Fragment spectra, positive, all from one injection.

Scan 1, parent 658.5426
m/z 203.1788: 44 <C15H23+>
m/z 269.2280: 78
m/z 287.2373: 124 <C20H31O+>
m/z 337.2730: 631 <C21H37O3+>
m/z 339.2890: 187 <C21H39O3+>
m/z 359.2613: 37
m/z 361.2720: 93 <C23H37O3+>
m/z 623.5023: 816 <C41H67O4+ (loss of H2O + NH3)>
m/z 641.5140: 637 <C41H69O5+ (loss of NH3)>
m/z 658.5417: 999 <C41H72NO5+ (precursor)>
Annotation: Level 3: DG 18:2_20:4 | C41H68O5 | [M+NH4]+. Double-bond positions are not determined. Observed at 436 s.

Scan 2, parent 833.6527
m/z 650.5826: 147
m/z 774.5765: 223 <C44H82NNaO6P+ (loss of C3H9N)>
m/z 833.6508: 999 <C47H91N2NaO6P+ (precursor)>
Annotation: Lipid SM 42:3;O2 (C47H91N2O6P, [M+Na]+); chains and positions are not fixed. (p = 1.00). Observed at 437 s.

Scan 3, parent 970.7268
m/z 262.2531: 52 <C18H32N+>
m/z 264.2650: 64
m/z 610.5960: 102
m/z 628.6002: 682 <C42H78NO2+>
m/z 646.6100: 98 <C42H80NO3+>
m/z 952.7091: 796 <C54H98NO12+ (loss of H2O)>
m/z 970.7236: 999 <C54H100NO13+ (precursor)>
Annotation: Likely formula C54H99NO13 ([M+H]+, ion C54H100NO13+). Likely class: Sphingolipids. (p = 0.99). Observed at 437 s.

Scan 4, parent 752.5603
m/z 269.2267: 15 <C20H29+>
m/z 294.3157: 18 <C20H40N+>
m/z 307.3009: 16
m/z 361.2740: 332 <C23H37O3+>
m/z 392.2920: 243 <C20H43NO4P+>
m/z 484.2807: 34 <C25H43NO6P+>
m/z 611.5399: 143 <C41H71O3+>
m/z 734.5530: 19
m/z 752.5602: 999 <C43H79NO7P+ (precursor)>
Annotation: Lipid PE O-38:5 (C43H78NO7P, [M+H]+); chains and positions are not fixed. (p = 0.99). Observed at 439 s.

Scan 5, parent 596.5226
m/z 299.2577: 117 <C18H35O3+>
m/z 337.2722: 109 <C21H37O3+>
m/z 477.4034: 47
m/z 533.4572: 99 <C34H61O4+ (loss of C2H9NO)>
m/z 561.4899: 999 <C36H65O4+ (loss of H2O + NH3)>
m/z 596.5222: 317 <C36H70NO5+ (precursor)>
Annotation: Best ion formula, uncertain: C36H70NO5+. Observed at 441 s.

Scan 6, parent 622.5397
m/z 325.2747: 157 <C20H37O3+>
m/z 337.2742: 261 <C21H37O3+>
m/z 337.2997: 52
m/z 339.2839: 63
m/z 587.5058: 999 <C38H67O4+ (loss of H2O + NH3)>
m/z 604.6161: 95
m/z 605.4925: 60
m/z 605.5156: 223 <C38H69O5+ (loss of NH3)>
m/z 622.5426: 390 <C38H72NO5+ (precursor)>
Annotation: Lipid: DG 17:1_18:2 (C38H68O5, [M+NH4]+). Observed at 446 s.

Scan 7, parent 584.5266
m/z 285.2419: 80 <C17H33O3+>
m/z 311.2579: 87 <C19H35O3+>
m/z 313.2724: 107 <C19H37O3+>
m/z 339.2887: 80 <C21H39O3+>
m/z 549.4882: 999 <C35H65O4+ (loss of H2O + NH3)>
m/z 584.5225: 225 <C35H70NO5+ (precursor)>
Annotation: Likely formula C35H66O5 ([M+NH4]+, ion C35H70NO5+). Likely class: Glycerolipids. (p = 1.00). Observed at 449 s.

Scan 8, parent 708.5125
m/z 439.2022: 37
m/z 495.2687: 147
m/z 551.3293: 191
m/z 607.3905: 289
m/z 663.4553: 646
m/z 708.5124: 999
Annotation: Unassigned. Observed at 454 s.

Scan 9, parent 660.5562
m/z 269.2296: 67
m/z 287.2388: 89
m/z 313.2729: 48 <C19H37O3+>
m/z 337.2754: 89 <C24H35N+•>
m/z 339.2893: 832 <C21H39O3+>
m/z 361.2743: 136 <C23H37O3+>
m/z 387.2928: 38
m/z 625.5198: 299 <C41H69O4+ (loss of H2O + NH3)>
m/z 643.5335: 407
m/z 660.5561: 999 <C41H74NO5+ (precursor)>
Annotation: Lipid: DG 18:1_20:4 (C41H70O5, [M+NH4]+). Observed at 456 s.

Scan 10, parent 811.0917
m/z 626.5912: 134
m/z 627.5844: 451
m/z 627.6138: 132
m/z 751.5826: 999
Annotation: Unassigned. Observed at 462 s.

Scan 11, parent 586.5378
m/z 313.2745: 543 <C19H37O3+>
m/z 551.5046: 999 <C35H67O4+ (loss of H2O + NH3)>
m/z 569.5174: 59
m/z 586.5397: 266 <C35H72NO5+ (precursor)>
Annotation: Likely formula C35H68O5 ([M+NH4]+, ion C35H72NO5+). Likely class: Glycerolipids. (p = 0.99). Observed at 474 s.

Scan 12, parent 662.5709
m/z 313.2744: 103 <C19H37O3+>
m/z 337.2743: 63 <C21H37O3+>
m/z 339.2887: 275 <C21H39O3+>
m/z 363.2888: 120 <C23H39O3+>
m/z 389.3052: 87 <C25H41O3+>
m/z 627.5369: 999 <C41H71O4+ (loss of H2O + NH3)>
m/z 645.5445: 452 <C41H73O5+ (loss of NH3)>
m/z 662.5717: 862 <C41H76NO5+ (precursor)>
Annotation: Lipid: DG 38:4 (C41H72O5, [M+NH4]+). Sum composition; the individual chains are not resolved. Observed at 475 s.

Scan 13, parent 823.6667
m/z 640.6017: 129
m/z 764.5939: 251 <C43H84NNaO6P+ (loss of C3H9N)>
m/z 823.6675: 999 <C46H93N2NaO6P+ (precursor)>
Annotation: Likely formula C46H93N2O6P ([M+Na]+, ion C46H93N2NaO6P+). Likely class: Sphingolipids. (p = 0.99). Observed at 478 s.

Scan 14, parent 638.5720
m/z 339.2904: 999 <C21H39O3+>
m/z 603.5370: 969 <C39H71O4+ (loss of H2O + NH3)>
m/z 621.5469: 114 <C39H73O5+ (loss of NH3)>
m/z 638.5735: 360 <C39H76NO5+ (precursor)>
Annotation: Likely formula C39H72O5 ([M+NH4]+, ion C39H76NO5+). Likely class: Glycerolipids. (p = 1.00). Observed at 483 s.

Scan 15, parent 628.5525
m/z 355.2851: 208 <C21H39O4+>
m/z 383.3165: 258 <C23H43O4+>
m/z 411.3464: 305 <C25H47O4+>
m/z 439.3778: 193 <C27H51O4+>
m/z 467.4094: 242 <C29H55O4+>
m/z 495.4426: 62
m/z 523.4687: 34 <C33H63O4+>
m/z 593.5464: 148
m/z 611.5577: 25
m/z 628.5538: 999 <C37H74NO6+ (precursor)>
Annotation: Ion formula C37H74NO6+; adduct and structure open. Likely class: Glycerolipids. (p = 1.00). Observed at 497 s.

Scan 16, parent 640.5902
m/z 339.2888: 224 <C21H39O3+>
m/z 341.3051: 235 <C21H41O3+>
m/z 605.5507: 999 <C39H73O4+ (loss of H2O + NH3)>
m/z 623.5623: 46 <C39H75O5+ (loss of NH3)>
m/z 640.5888: 254 <C39H78NO5+ (precursor)>
Annotation: Likely formula C39H74O5 ([M+NH4]+, ion C39H78NO5+). Likely class: Glycerolipids. (p = 1.00). Observed at 508 s.

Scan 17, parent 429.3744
m/z 149.0951: 26 <C10H13O+>
m/z 163.1100: 27
m/z 165.0915: 196 <C10H13O2+>
m/z 175.1074: 40
m/z 177.0887: 20
m/z 205.1199: 42
m/z 219.1343: 40
m/z 383.3305: 41 <C27H43O+ (loss of C2H6O)>
m/z 401.3453: 23
m/z 429.3747: 999 <C29H49O2+ (precursor)>
Annotation: Ion formula C29H49O2+; adduct and structure open. (p = 0.98). Observed at 510 s.

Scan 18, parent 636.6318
m/z 250.2518: 97 <C17H32N+>
m/z 264.2675: 350 <C18H34N+>
m/z 282.2790: 52 <C18H36NO+>
m/z 600.6049: 122 <C41H78NO+ (loss of 2 H2O)>
m/z 618.6181: 999 <C41H80NO2+ (loss of H2O)>
m/z 636.6288: 246 <C41H82NO3+ (precursor)>
Annotation: Cer 18:1;O2/23:0, C41H81NO3, [M+H]+; ceramide by its class-specific fragments. Observed at 522 s.

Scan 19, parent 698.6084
m/z 369.3529: 999 <C27H45+>
m/z 370.3589: 54
m/z 645.5659: 52
m/z 663.5699: 112 <C45H75O3+ (loss of H2O + NH3)>
m/z 698.6104: 422 <C45H80NO4+ (precursor)>
Annotation: Likely formula C45H76O4 ([M+NH4]+, ion C45H80NO4+). Likely class: Steroids and steroid derivatives. (p = 0.97). Observed at 525 s.

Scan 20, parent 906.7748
m/z 184.0724: 173 <C9H12O4+•>
m/z 277.2180: 78
m/z 491.3740: 188 <C30H51O5+>
m/z 577.5179: 675 <C37H69O4+>
m/z 589.4810: 563 <C37H65O5+>
m/z 615.4979: 911
m/z 747.6125: 565 <C46H83O7+>
m/z 853.7292: 167 <C55H97O6+ (loss of 2 H2O + NH3)>
m/z 871.7385: 999 <C55H99O7+ (loss of H2O + NH3)>
m/z 889.7319: 76
Annotation: Best ion formula, uncertain: C55H104NO8+. Observed at 529 s.

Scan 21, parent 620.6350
m/z 266.2828: 154 <C18H36N+>
m/z 284.2875: 18
m/z 354.3734: 76 <C23H48NO+>
m/z 354.4151: 12
m/z 525.2078: 34
m/z 525.2425: 15
m/z 602.5659: 12
m/z 602.6233: 285 <C41H80NO+ (loss of H2O)>
m/z 620.6313: 999 <C41H82NO2+ (precursor)>
Annotation: Ion formula C41H82NO2+; adduct and structure open. Likely class: Sphingolipids. (p = 1.00). Observed at 530 s.

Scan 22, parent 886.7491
m/z 571.4711: 53 <C37H63O4+>
m/z 575.5048: 102 <C37H67O4+>
m/z 595.4736: 99
m/z 851.7151: 999 <C55H95O6+ (loss of H2O + NH3)>
m/z 886.7440: 630 <C55H100NO7+ (precursor)>
Annotation: Best ion formula, uncertain: C55H100NO7+. Observed at 531 s.

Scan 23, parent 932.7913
m/z 603.5348: 103 <C39H71O4+>
m/z 613.4888: 40
m/z 615.4971: 149 <C39H67O5+>
m/z 617.5164: 28 <C39H69O5+>
m/z 633.5114: 16 <C39H69O6+>
m/z 773.6307: 105 <C48H85O7+>
m/z 783.6450: 16
m/z 879.7448: 42 <C57H99O6+ (loss of 2 H2O + NH3)>
m/z 897.7546: 199 <C57H101O7+ (loss of H2O + NH3)>
m/z 932.7869: 999 <C57H106NO8+ (precursor)>
Annotation: Ion formula C57H106NO8+; adduct and structure open. Likely class: Glycerolipids. (p = 1.00). Observed at 532 s.

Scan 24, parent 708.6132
m/z 59.0627: 686
m/z 409.3311: 503 <C25H45O4+>
m/z 411.3478: 999 <C25H47O4+>
m/z 435.3471: 899 <C27H47O4+>
m/z 437.3645: 177
m/z 491.4140: 180
m/z 547.4732: 204 <C35H63O4+>
m/z 575.5032: 949 <C37H67O4+>
m/z 603.5366: 166
m/z 632.6407: 268
Annotation: [M+NH4]+ of TG 40:2, C43H78O6 (rule-based lipid annotation). Observed at 534 s.

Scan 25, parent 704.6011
m/z 301.2117: 67
m/z 367.3377: 43
m/z 369.3526: 999 <C27H45+>
m/z 669.5584: 312 <C47H73O2+ (loss of H2O + NH3)>
Annotation: Lipid CE 20:5;O (C47H74O3, [M+NH4]+); chains and positions are not fixed. (p = 0.93). Observed at 541 s.

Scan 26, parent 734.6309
m/z 435.3474: 104 <C27H47O4+>
m/z 437.3643: 113 <C27H49O4+>
m/z 439.3782: 102 <C27H51O4+>
m/z 461.3618: 74 <C29H49O4+>
m/z 517.4224: 50 <C33H57O4+>
m/z 573.4890: 58 <C37H65O4+>
m/z 575.5017: 55 <C37H67O4+>
m/z 601.5161: 85 <C39H69O4+>
m/z 717.6000: 80 <C45H81O6+ (loss of NH3)>
m/z 734.6330: 999 <C45H84NO6+ (precursor)>
Annotation: Ion formula C45H84NO6+; adduct and structure open. Likely class: Glycerolipids. (p = 1.00). Observed at 541 s.

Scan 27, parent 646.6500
m/z 264.2688: 59 <C18H34N+>
m/z 266.2827: 20 <C18H36N+>
m/z 278.2843: 237 <C19H36N+>
m/z 296.2946: 41 <C19H38NO+>
m/z 368.3391: 18
m/z 369.3510: 115
m/z 370.3552: 181
m/z 616.6396: 17 <C42H82NO+ (loss of CH2O)>
m/z 628.6394: 79 <C43H82NO+ (loss of H2O)>
m/z 646.6493: 999 <C43H84NO2+ (precursor)>
Annotation: Ion formula C43H84NO2+; adduct and structure open. Likely class: Sphingolipids. (p = 0.97). Observed at 543 s.

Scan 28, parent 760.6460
m/z 184.0726: 90
m/z 461.3628: 58 <C29H49O4+>
m/z 463.3799: 124 <C29H51O4+>
m/z 465.3949: 107 <C29H53O4+>
m/z 487.3754: 20 <C31H51O4+>
m/z 489.3956: 29 <C31H53O4+>
m/z 573.4858: 48 <C37H65O4+>
m/z 599.5049: 98 <C39H67O4+>
m/z 743.6189: 78 <C47H83O6+ (loss of NH3)>
m/z 760.6409: 999 <C47H86NO6+ (precursor)>
Annotation: triacylglycerol; TG 44:4; C47H82O6; [M+NH4]+. Observed at 545 s.

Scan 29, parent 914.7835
m/z 597.4888: 123 <C39H65O4+>
m/z 599.5039: 49 <C39H67O4+>
m/z 601.5209: 53 <C39H69O4+>
m/z 603.5334: 49 <C39H71O4+>
m/z 879.7458: 999 <C57H99O6+ (loss of H2O + NH3)>
m/z 914.7802: 537 <C57H104NO7+ (precursor)>
Annotation: Likely formula C57H100O7 ([M+NH4]+, ion C57H104NO7+). Likely class: Glycerolipids. (p = 0.98). Observed at 549 s.

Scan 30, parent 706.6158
m/z 367.3355: 160 <C27H43+>
m/z 369.3513: 999 <C27H45+>
m/z 671.5759: 442 <C47H75O2+ (loss of H2O + NH3)>
m/z 689.7092: 46
m/z 706.6140: 278 <C47H80NO3+ (precursor)>
Annotation: Lipid CE 20:4;O (C47H76O3, [M+NH4]+); chains and positions are not fixed. (p = 0.98). Observed at 556 s.

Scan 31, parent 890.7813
m/z 261.2215: 63 <C18H29O+>
m/z 573.4879: 171 <C37H65O4+>
m/z 577.5194: 248 <C37H69O4+>
m/z 599.5042: 244
m/z 837.7296: 100 <C55H97O5+ (loss of 2 H2O + NH3)>
m/z 855.7467: 999 <C55H99O6+ (loss of H2O + NH3)>
m/z 890.7827: 608 <C55H104NO7+ (precursor)>
Annotation: Likely formula C55H100O7 ([M+NH4]+, ion C55H104NO7+). Likely class: Glycerolipids. (p = 0.99). Observed at 559 s.

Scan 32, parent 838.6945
m/z 493.4218: 92
m/z 517.4238: 24 <C33H57O4+>
m/z 519.4497: 21
m/z 551.5047: 40 <C35H67O4+>
m/z 565.4838: 110 <C35H65O5+>
m/z 599.5027: 74 <C39H67O4+>
m/z 761.5041: 32
m/z 773.5359: 24
m/z 821.6710: 65
m/z 838.6943: 999 <C53H92NO6+ (precursor)>
Annotation: Lipid: TG 50:7 (C53H88O6, [M+NH4]+). Observed at 567 s.

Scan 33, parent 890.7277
m/z 575.5063: 266 <C40H65NO+•>
m/z 577.5195: 532 <C37H69O4+>
m/z 591.5007: 999
m/z 593.5143: 243 <C37H69O5+>
m/z 595.4722: 270 <C39H63O4+>
m/z 597.4885: 151 <C39H65O4+>
m/z 603.5392: 292
m/z 617.5154: 947
m/z 855.7473: 103
m/z 873.7507: 377
Annotation: Ion formula C57H96NO6+; adduct and structure open. Likely class: Glycerolipids. (p = 0.99). Observed at 570 s.

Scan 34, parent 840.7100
m/z 519.4406: 146 <C33H59O4+>
m/z 521.4564: 96 <C33H61O4+>
m/z 543.4406: 74 <C35H59O4+>
m/z 545.4580: 39 <C35H61O4+>
m/z 547.4735: 34
m/z 573.4883: 34 <C37H65O4+>
m/z 599.5029: 39 <C39H67O4+>
m/z 623.5049: 45 <C41H67O4+>
m/z 823.6786: 103 <C53H91O6+ (loss of NH3)>
m/z 840.7073: 999 <C53H94NO6+ (precursor)>
Annotation: Ion formula C53H94NO6+; adduct and structure open. Likely class: Glycerolipids. (p = 0.96). Observed at 577 s.

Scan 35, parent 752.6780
m/z 453.3928: 158 <C28H53O4+>
m/z 467.4122: 57
m/z 479.4103: 163 <C30H55O4+>
m/z 493.4254: 116 <C31H57O4+>
m/z 495.4397: 44 <C31H59O4+>
m/z 507.4425: 40 <C32H59O4+>
m/z 535.4800: 62
m/z 563.5071: 89
m/z 577.5212: 93 <C37H69O4+>
m/z 752.6743: 999 <C46H90NO6+ (precursor)>
Annotation: [M+NH4]+ of TG 43:1, C46H86O6 (rule-based lipid annotation). Observed at 581 s.

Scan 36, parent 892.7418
m/z 571.4691: 26 <C37H63O4+>
m/z 573.4861: 32 <C37H65O4+>
m/z 577.5184: 37 <C37H69O4+>
m/z 593.5118: 32 <C37H69O5+>
m/z 595.4729: 160 <C39H63O4+>
m/z 597.4888: 261 <C39H65O4+>
m/z 599.5029: 92 <C39H67O4+>
m/z 619.5312: 55
m/z 875.7143: 170 <C57H95O6+ (loss of NH3)>
m/z 892.7398: 999 <C57H98NO6+ (precursor)>
Annotation: Ion formula C57H98NO6+; adduct and structure open. Likely class: Glycerolipids. (p = 1.00). Observed at 582 s.

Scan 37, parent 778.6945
m/z 473.3283: 54
m/z 479.4099: 84 <C30H55O4+>
m/z 481.4258: 33 <C30H57O4+>
m/z 505.4264: 116 <C32H57O4+>
m/z 521.4568: 61 <C33H61O4+>
m/z 549.4868: 52 <C35H65O4+>
m/z 577.5191: 342 <C37H69O4+>
m/z 743.6230: 193
m/z 761.6368: 33
m/z 778.6916: 999 <C48H92NO6+ (precursor)>
Annotation: triacylglycerol; TG 45:2; C48H88O6; [M+NH4]+. Observed at 587 s.

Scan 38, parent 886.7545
m/z 575.5043: 541 <C37H67O4+>
m/z 577.5200: 435 <C37H69O4+>
m/z 599.5042: 26 <C39H67O4+>
m/z 613.4839: 35 <C39H65O5+>
m/z 851.7119: 27 <C55H95O6+ (loss of H2O + NH3)>
m/z 869.7239: 199 <C55H97O7+ (loss of NH3)>
m/z 886.7515: 999 <C55H100NO7+ (precursor)>
Annotation: Best ion formula, uncertain: C55H100NO7+. Observed at 588 s.

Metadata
Sample metadata: method: positive mode QTOF; run type: pooled QC
Title: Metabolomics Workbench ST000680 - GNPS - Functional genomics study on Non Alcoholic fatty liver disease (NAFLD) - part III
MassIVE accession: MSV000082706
